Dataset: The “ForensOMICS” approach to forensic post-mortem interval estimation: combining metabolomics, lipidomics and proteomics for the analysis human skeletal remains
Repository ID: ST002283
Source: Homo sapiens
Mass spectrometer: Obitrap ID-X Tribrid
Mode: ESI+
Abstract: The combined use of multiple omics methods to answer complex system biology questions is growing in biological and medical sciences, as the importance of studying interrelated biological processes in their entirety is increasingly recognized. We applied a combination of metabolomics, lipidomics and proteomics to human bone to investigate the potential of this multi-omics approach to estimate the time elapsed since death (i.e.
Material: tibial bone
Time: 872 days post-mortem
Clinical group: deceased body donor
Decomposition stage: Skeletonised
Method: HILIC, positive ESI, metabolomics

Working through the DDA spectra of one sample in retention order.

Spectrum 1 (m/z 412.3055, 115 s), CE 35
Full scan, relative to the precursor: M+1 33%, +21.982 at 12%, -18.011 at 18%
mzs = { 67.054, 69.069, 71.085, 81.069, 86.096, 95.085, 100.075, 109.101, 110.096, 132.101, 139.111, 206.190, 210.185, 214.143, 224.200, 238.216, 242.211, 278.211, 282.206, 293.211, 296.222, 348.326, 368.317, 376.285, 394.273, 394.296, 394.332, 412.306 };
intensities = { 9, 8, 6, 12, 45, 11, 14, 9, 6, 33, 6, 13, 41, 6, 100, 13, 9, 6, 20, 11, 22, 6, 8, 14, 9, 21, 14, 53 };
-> Best ion formula, uncertain: C23H42NO5+.
Peak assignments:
  412.306 = C23H42NO5+ precursor
  296.222 = C17H30NO3+
  293.211 = C18H29O3+
  282.206 = C16H28NO3+
  278.211 = C17H28NO2+
  242.211 = C14H28NO2+
  238.216 = C15H28NO+
  224.200 = C14H26NO+
  214.143 = C11H20NO3+
  210.185 = C13H24NO+
  206.190 = C14H24N+
  139.111 = C9H15O+
  132.101 = C6H14NO2+
  110.096 = C7H12N+
  109.101 = C8H13+
  100.075 = C5H10NO+
  95.085 = C7H11+
  86.096 = C5H12N+
  81.069 = C6H9+
  71.085 = C5H11+
  69.069 = C5H9+
  67.054 = C5H7+

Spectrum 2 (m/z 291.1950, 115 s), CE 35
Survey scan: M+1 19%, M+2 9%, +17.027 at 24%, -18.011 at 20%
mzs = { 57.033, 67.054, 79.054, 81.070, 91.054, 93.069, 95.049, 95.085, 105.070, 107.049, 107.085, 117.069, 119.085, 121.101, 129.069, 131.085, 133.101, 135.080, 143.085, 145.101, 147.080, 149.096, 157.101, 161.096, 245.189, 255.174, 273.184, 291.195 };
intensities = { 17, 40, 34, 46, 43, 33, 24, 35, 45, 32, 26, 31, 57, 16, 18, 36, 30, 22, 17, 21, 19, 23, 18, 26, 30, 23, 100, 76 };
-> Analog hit: Prostaglandin A1 | CCCCCC(O)C=CC1C=CC(=O)C1CCCCCCC(=O)O | [M+H-H2O]+ | delta -28.0313 | -C2H4. That gives C18H27O3+. Treat the relationship as a lead only.
Peak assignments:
  291.195 = C18H27O3+ precursor
  273.184 = C18H25O2+ loss of H2O
  255.174 = C18H23O+ loss of 2 H2O
  245.189 = C17H25O+ loss of CH2O2
  161.096 = C11H13O+
  157.101 = C12H13+
  147.080 = C10H11O+
  145.101 = C11H13+
  143.085 = C11H11+
  135.080 = C9H11O+
  133.101 = C10H13+
  131.085 = C10H11+
  129.069 = C10H9+
  119.085 = C9H11+
  117.069 = C9H9+
  107.085 = C8H11+
  107.049 = C7H7O+
  105.070 = C8H9+
  95.085 = C7H11+
  95.049 = C6H7O+
  93.069 = C7H9+
  91.054 = C7H7+
  81.070 = C6H9+
  79.054 = C6H7+
  67.054 = C5H7+

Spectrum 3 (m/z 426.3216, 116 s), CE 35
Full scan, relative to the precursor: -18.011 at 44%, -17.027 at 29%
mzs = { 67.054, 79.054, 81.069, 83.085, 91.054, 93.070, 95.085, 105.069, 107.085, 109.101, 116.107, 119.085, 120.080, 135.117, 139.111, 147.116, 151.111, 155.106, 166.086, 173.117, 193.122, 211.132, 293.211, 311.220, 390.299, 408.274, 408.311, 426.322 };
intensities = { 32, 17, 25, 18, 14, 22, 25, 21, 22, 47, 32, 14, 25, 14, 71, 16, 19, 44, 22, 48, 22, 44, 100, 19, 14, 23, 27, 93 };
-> The ion is best explained as C24H44NO5+.
Peak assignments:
  426.322 = C24H44NO5+ precursor
  408.311 = C24H42NO4+ loss of H2O
  390.299 = C24H40NO3+ loss of 2 H2O
  311.220 = C18H31O4+
  293.211 = C18H29O3+
  211.132 = C12H19O3+
  193.122 = C12H17O2+
  173.117 = C9H17O3+
  166.086 = C9H12NO2+
  155.106 = C9H15O2+
  151.111 = C10H15O+
  147.116 = C11H15+
  139.111 = C9H15O+
  135.117 = C10H15+
  120.080 = C8H10N+
  119.085 = C9H11+
  116.107 = C6H14NO+
  109.101 = C8H13+
  107.085 = C8H11+
  105.069 = C8H9+
  95.085 = C7H11+
  93.070 = C7H9+
  91.054 = C7H7+
  83.085 = C6H11+
  81.069 = C6H9+
  79.054 = C6H7+
  67.054 = C5H7+
